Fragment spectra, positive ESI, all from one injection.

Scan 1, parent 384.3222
**20-100%** 114.092 [C6H12NO+],170.154 [C10H20NO+],283.238,187.181 [C10H23N2O+]
**5-20%** 300.264,384.322 [C21H42N3O3+ precursor],282.254 [C16H32N3O+],74.097 [C4H12N+],169.170 [C10H21N2+],57.071 [C4H9+]
**0-5%** 209.165 [C12H21N2O+],96.081 [C6H10N+],113.108,197.165,228.159,366.312,115.076
-> Likely formula C21H41N3O3 ([M+H]+, ion C21H42N3O3+). Class: Fatty Acyls. tR 6.3 min.

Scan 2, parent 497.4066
**20-100%** 114.092 [C6H12NO+],170.154 [C10H20NO+],74.097 [C4H12N+],283.238 [C16H31N2O2+]
**5-20%** 300.264,187.180,497.406 [C27H53N4O4+ precursor],396.322,209.165 [C12H21N2O+],395.340 [C22H43N4O2+],413.348,217.768,282.255 [C16H32N3O+],228.160 [C12H22NO3+],57.071 [C4H9+],96.081 [C6H10N+],113.107 [C6H13N2+],227.175
**0-5%** 169.170 [C10H21N2+],197.164,479.395,69.071,322.251,341.243,303.336,423.335,75.100,100.076
-> Likely formula C27H52N4O4 ([M+H]+, ion C27H53N4O4+). Class: Fatty Acyls. tR 6.4 min.

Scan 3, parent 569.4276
**20-100%** 114.092 [C6H12NO+],242.175 [C13H24NO3+]
**5-20%** 355.259,228.160 [C12H22NO3+],372.286,259.202 [C13H27N2O3+],209.165 [C12H21N2O+],468.343,569.426 [C30H57N4O6+ precursor],146.118 [C7H16NO2+],227.175 [C12H23N2O2+],485.369,341.244 [C18H33N2O4+],96.081 [C6H10N+],467.359,129.091 [C7H13O2+],354.276 [C19H36N3O3+],69.070 [C5H9+]
**0-5%** 241.191 [C13H25N2O2+],113.108,74.097,322.249,226.191,197.164,454.328
-> Likely formula C30H56N4O6 ([M+H]+, ion C30H57N4O6+). Class: Fatty Acyls. tR 6.4 min.
Candidates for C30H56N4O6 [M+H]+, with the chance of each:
  CCCCC(=O)NCCCCCC(=O)NCCCCCC(=O)NCCCCCC(=O)NCCCCCC(=O)OC (in silico): 0.14
  none of these: 0.86

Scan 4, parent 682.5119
**20-100%** 114.092 [C6H12NO+],242.175 [C13H24NO3+]
**5-20%** 74.097 [C4H12N+],209.165 [C12H21N2O+],228.160 [C12H22NO3+],355.260 [C19H35N2O4+],682.509 [C36H68N5O7+ precursor],468.342 [C20H46N5O7+],96.081 [C6H10N+],581.425,485.371 [C25H49N4O5+],227.175 [C12H23N2O2+],341.243,259.201,129.091 [C7H13O2+],69.071 [C5H9+],146.118 [C7H16NO2+],372.287 [C19H38N3O4+],580.441
**0-5%** 113.107 [C6H13N2+],467.357,637.059,354.278,207.193,97.065
-> Likely formula C36H67N5O7 ([M+H]+, ion C36H68N5O7+). Class: Fatty Acyls. tR 6.6 min.

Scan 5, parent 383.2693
**20-100%** 192.139 [C12H18NO+],119.049 [C8H7O+],74.097 [C4H12N+]
**5-20%** 119.086 [C9H11+],135.081 [C9H11O+],131.087 [C10H11+],173.097 [C12H13O+],105.070 [C8H9+],81.071 [C6H9+],195.118 [C15H15+],133.102 [C10H13+]
**0-5%** 133.066 [C9H9O+],261.126,272.130,255.138 [C17H19O2+],69.070 [C5H9+],125.931,161.098 [C11H13O+],159.119,62.983,60.035
-> Composition C24H35N2O2+; not identified further. Class: Benzene and substituted derivatives. tR 7.0 min.

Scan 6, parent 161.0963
**20-100%** 161.096 [C11H13O+ precursor],133.065 [C9H9O+ loss of C2H4],105.070 [C8H9+ loss of C3H4O],119.086 [C9H11+ loss of C2H2O],137.987
**5-20%** 133.102 [C10H13+ loss of CO],91.055 [C7H7+ loss of C4H6O],143.085 [C11H11+ loss of H2O],114.971,78.950
**0-5%** 146.072,55.935,146.962,119.988,128.062,137.998,79.055,115.054,78.925,78.898,100.996
-> Composition C11H13O+; not identified further. tR 7.1 min.

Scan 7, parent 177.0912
**20-100%** 159.081 [C11H11O+ loss of H2O],177.091 [C11H13O2+ precursor]
**5-20%** 131.086 [C10H11+ loss of CH2O2],153.937,121.101 [C9H13+ loss of C2O2],107.086 [C8H11+ loss of C3H2O2],135.927,95.086 [C7H11+ loss of C4H2O2]
**0-5%** 128.951,93.070 [C7H9+ loss of C4H4O2],105.070,135.117,94.900,146.961,55.935,69.071,81.070,133.101,91.055,149.097
-> Composition C11H13O2+; not identified further. tR 7.2 min.

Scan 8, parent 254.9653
**20-100%** 254.965 [C10H8BrO3+ precursor],226.970 [C9H8BrO2+ loss of CO]
**5-20%** 120.057 [C8H8O+•],92.063 [C7H8+•],184.942
**0-5%** 91.055 [C7H7+],170.980 [C7H8Br+ loss of C3O3],239.942,211.947,119.049,198.976,209.133,226.997,105.034,227.108,135.116,171.118
-> Composition C10H8BrO3+; not identified further. tR 7.4 min.

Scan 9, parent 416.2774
**20-100%** 74.097,324.094,57.071 [C4H9+]
**5-20%** 243.099 [C8H20O6P+],101.096 [C6H13O+],73.048,143.010 [C2H8O5P+],91.058,398.112,359.028,55.055 [C4H7+]
**0-5%** 83.086 [C6H11+],98.985 [H4O4P+],284.026,343.188,199.073,250.075,125.000,59.050,308.061,114.092,342.999
-> Composition C18H43NO7P+; not identified further. Class: Organic phosphoric acids and derivatives. tR 7.4 min.

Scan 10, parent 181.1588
**20-100%** 163.148 [C12H19+ loss of H2O],121.101 [C9H13+ loss of C3H8O],107.086 [C8H11+ loss of C4H10O],181.158 [C12H21O+ precursor],83.086 [C6H11+ loss of C6H10O],81.070 [C6H9+],95.086 [C7H11+ loss of C5H10O],69.071 [C5H9+],153.070,55.055 [C4H7+],157.949,93.070 [C7H9+ loss of C5H12O],97.102 [C7H13+ loss of C5H8O],135.117 [C10H15+ loss of C2H6O],67.055 [C5H7+],111.081 [C7H11O+ loss of C5H10],109.101 [C8H13+ loss of C4H8O],97.065 [C6H9O+ loss of C6H12]
**5-20%** 57.071 [C4H9+],71.050 [C4H7O+],111.045,85.065 [C5H9O+ loss of C7H12],163.112,80.946,123.117 [C9H15+ loss of C3H6O],135.080,79.055 [C6H7+],139.075
-> Composition C12H21O+; not identified further. tR 7.5 min.

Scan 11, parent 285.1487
**20-100%** 225.128 [C16H17O+ loss of C2H4O2],183.117 [C14H15+],267.138
**5-20%** 240.232
**0-5%** 285.149 [C18H21O3+ precursor],197.133 [C15H17+ loss of C3H4O3],169.102,211.112,221.133,95.086,239.144,211.148
-> Composition C18H21O3+; not identified further. tR 7.6 min.

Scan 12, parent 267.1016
**20-100%** 189.055 [C11H9O3+ loss of C6H6],249.091 [C17H13O2+ loss of H2O],225.128,183.117 [C14H15+ loss of C3O3],207.081 [C15H11O+ loss of C2H4O2]
**5-20%** 267.102 [C17H15O3+ precursor],231.081 [C17H11O+ loss of 2 H2O],218.150
**0-5%** 197.133,179.070,207.118,218.176,95.086,105.070,221.096,79.055,225.091,155.086,207.139
-> Composition C17H15O3+; not identified further. tR 7.6 min.

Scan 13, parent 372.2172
**20-100%** 74.097 [C4H12N+]
**5-20%** 345.155,57.071 [C4H9+],56.892
**0-5%** 147.985,181.065 [C13H9O+],108.088,264.769,308.687
-> Composition C22H30NO4+; not identified further. tR 7.6 min.

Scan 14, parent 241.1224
**20-100%** 241.123 [C16H17O2+ precursor],147.081 [C10H11O+ loss of C6H6O],147.044 [C9H7O2+ loss of C7H10],195.117 [C15H15+ loss of CH2O2],213.128 [C15H17O+ loss of CO]
**5-20%** 223.112 [C16H15O+ loss of H2O],171.081 [C12H11O+ loss of C4H6O],199.111,119.086 [C9H11+],157.101 [C12H13+ loss of C4H4O2],107.049 [C7H7O+],165.092 [C10H13O2+ loss of C6H4],185.096,226.099 [C15H14O2+•],183.081 [C13H11O+ loss of C3H6O],185.133 [C14H17+ loss of C2O2],199.075 [C13H11O2+ loss of C3H6],172.087,197.133 [C15H17+ loss of CO2],180.094 [C14H12+•],119.049 [C8H7O+],81.071 [C6H9+],107.086 [C8H11+],197.096 [C14H13O+ loss of C2H4O],177.127,135.117,121.064,195.082
-> Composition C16H17O2+; not identified further. tR 7.7 min.

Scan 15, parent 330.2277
**20-100%** 114.092 [C6H12NO+],115.076 [C6H11O2+],74.097 [C4H12N+]
**5-20%** 73.066 [C4H9O+],55.055 [C4H7+]
**0-5%** 57.071 [C4H9+],150.092 [C9H12NO+],137.999,65.987
-> Composition C17H32NO5+; not identified further. tR 7.8 min.

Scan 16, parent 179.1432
**20-100%** 179.143 [C12H19O+ precursor],161.133 [C12H17+ loss of H2O],81.071 [C6H9+ loss of C6H10O],95.086 [C7H11+ loss of C5H8O],119.086 [C9H11+ loss of C3H8O],133.101 [C10H13+ loss of C2H6O],135.117 [C10H15+ loss of C2H4O],105.070 [C8H9+ loss of C4H10O],93.071 [C7H9+ loss of C5H10O],97.065 [C6H9O+ loss of C6H10],67.055 [C5H7+],107.086 [C8H11+ loss of C4H8O],155.934,79.055 [C6H7+],91.055 [C7H7+ loss of C5H12O]
**5-20%** 121.102 [C9H13+ loss of C3H6O],123.081 [C8H11O+ loss of C4H8],109.102 [C8H13+ loss of C4H6O],137.923,128.951,137.096 [C9H13O+ loss of C3H6],85.065 [C5H9O+ loss of C7H10],55.055 [C4H7+],83.049 [C5H7O+ loss of C7H12],109.065 [C7H9O+ loss of C5H10],71.050 [C4H7O+],69.070 [C5H9+],146.961
-> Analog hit: 12-Hydroxy lauric acid | O=C(O)CCCCCCCCCCCO | [M+H-2H2O]+ | delta -2.0157 | -H2. (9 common, 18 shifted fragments) Ion formula C12H19O+. Treat the relationship as a lead only. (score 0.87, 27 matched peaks). tR 7.8 min.

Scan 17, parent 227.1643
**20-100%** 83.086 [C6H11+],81.071 [C6H9+],69.071 [C5H9+],100.113,95.086 [C7H11+],97.102 [C7H13+],55.055 [C4H7+],107.086 [C8H11+],121.101 [C9H13+],163.148 [C12H19+ loss of CH2O2 + H2O],93.070 [C7H9+],67.055 [C5H7+],97.065 [C6H9O+],57.071 [C4H9+],79.055 [C6H7+],109.102 [C8H13+],111.081 [C7H11O+],125.096 [C8H13O+]
**5-20%** 131.086 [C10H11+ loss of C3H12O3],218.006,209.167,71.086 [C5H11+],83.049 [C5H7O+],135.117 [C10H15+ loss of C3H8O3],173.133 [C13H17+ loss of 3 H2O],85.065 [C5H9O+],91.054 [C7H7+],96.081
-> Composition C13H23O3+; not identified further. tR 8.0 min.

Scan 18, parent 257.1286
**20-100%** 257.129 [C15H17N2O2+ precursor],215.082 [C12H11N2O2+ loss of C3H6],187.087 [C11H11N2O+ loss of C4H6O]
**5-20%** 58.066 [C3H8N+],200.071 [C12H10NO2+ loss of C3H7N],211.149,216.995,164.071 [C9H10NO2+ loss of C6H7N],197.133,216.090 [C12H12N2O2+•],183.117,57.071
**0-5%** 94.066 [C6H8N+],217.022,172.076 [C11H10NO+ loss of C4H7NO],211.112,170.060 [C11H8NO+ loss of C4H9NO],171.118,80.949,169.102,215.106,201.077,198.054,215.142,119.086,211.077,123.045 [C7H7O2+],81.070
-> C15H16N2O2, [M+H]+: IPPD-Q or an isomer (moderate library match). CC(C)NC1=CC(=O)C(Nc2ccccc2)=CC1=O. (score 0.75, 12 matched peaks). tR 8.2 min.

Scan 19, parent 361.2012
**20-100%** 75.045 [C3H7O2+],217.905
**5-20%** 74.097,303.334,121.102 [C9H13+],57.070 [C4H9+],343.191 [C21H27O4+ loss of H2O]
**0-5%** 123.081 [C8H11O+],283.169,95.087 [C7H11+],196.840,225.126,311.785,81.070,124.906
-> Composition C21H29O5+; not identified further. tR 8.4 min.
Candidates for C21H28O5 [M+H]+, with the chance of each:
  Cortisone, CC12CCC(=O)C=C1CCC1C2C(=O)CC2(C)C1CCC2(O)C(=O)CO: 0.21
  none of these: 0.79

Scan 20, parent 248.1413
**20-100%** 93.070 [C7H9+],81.071 [C6H9+],107.086 [C8H11+],149.133 [C11H17+ loss of C2H6KNO],69.071 [C5H9+],67.055 [C5H7+],95.086 [C7H11+],159.117 [C12H15+ loss of CH8KNO],79.055 [C6H7+],83.086 [C6H11+],135.117 [C10H15+],177.128 [C12H17O+ loss of CH6KN],55.055 [C4H7+],129.047
**5-20%** 121.102 [C9H13+],195.138,119.027 [C6H8K+],91.055 [C7H7+],83.050 [C5H7O+],143.063,231.114 [C13H20KO+ loss of NH3],97.066 [C6H9O+],248.141 [C13H23KNO+ precursor],57.071 [C4H9+],131.086 [C10H11+],195.094,115.031,109.102 [C8H13+]
-> Composition C13H23KNO+; not identified further. This ion alone may not settle the call. tR 8.4 min.

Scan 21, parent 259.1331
**20-100%** 105.034 [C7H5O+]
**5-20%** 109.102 [C8H13+],137.096 [C9H13O+],259.133 [C16H19O3+ precursor],157.101 [C12H13+],225.886,83.086 [C6H11+],213.128 [C15H17O+ loss of CH2O2],213.164
**0-5%** 67.055 [C5H7+],171.117 [C13H15+ loss of C3H4O3],199.148,57.071 [C4H9+],143.086,95.086,199.112,111.081,207.876,139.075,185.132,173.134,171.080,82.946,107.086,195.116,93.070,145.101,69.071
-> Composition C16H19O3+; not identified further. tR 8.5 min.

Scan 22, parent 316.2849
**20-100%** 88.076 [C4H10NO+],106.087 [C4H12NO2+],255.232
**5-20%** 70.066 [C4H8N+],57.071 [C4H9+],71.086 [C5H11+],316.285 [C18H38NO3+ precursor],85.101 [C6H13+]
**0-5%** 224.272,95.086,74.097,298.186
-> Likely formula C18H37NO3 ([M+H]+, ion C18H38NO3+). Class: Fatty Acyls. tR 8.5 min.
Candidates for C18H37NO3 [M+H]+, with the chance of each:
  N,N-bis(2-hydroxyethyl)tetradecanamide, CCCCCCCCCCCCCC(=O)N(CCO)CCO: 0.59
  none of these: 0.41

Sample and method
Source given for the study: environmental samples
MS platform: Q Exactive HF
Preparation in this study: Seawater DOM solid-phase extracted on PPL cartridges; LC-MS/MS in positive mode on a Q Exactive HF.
Run details: method: LC-MS/MS positive mode, Q Exactive HF; extract: PPL solid-phase extraction; setting: incubation experiment E1; material: seawater dissolved organic matter
Study: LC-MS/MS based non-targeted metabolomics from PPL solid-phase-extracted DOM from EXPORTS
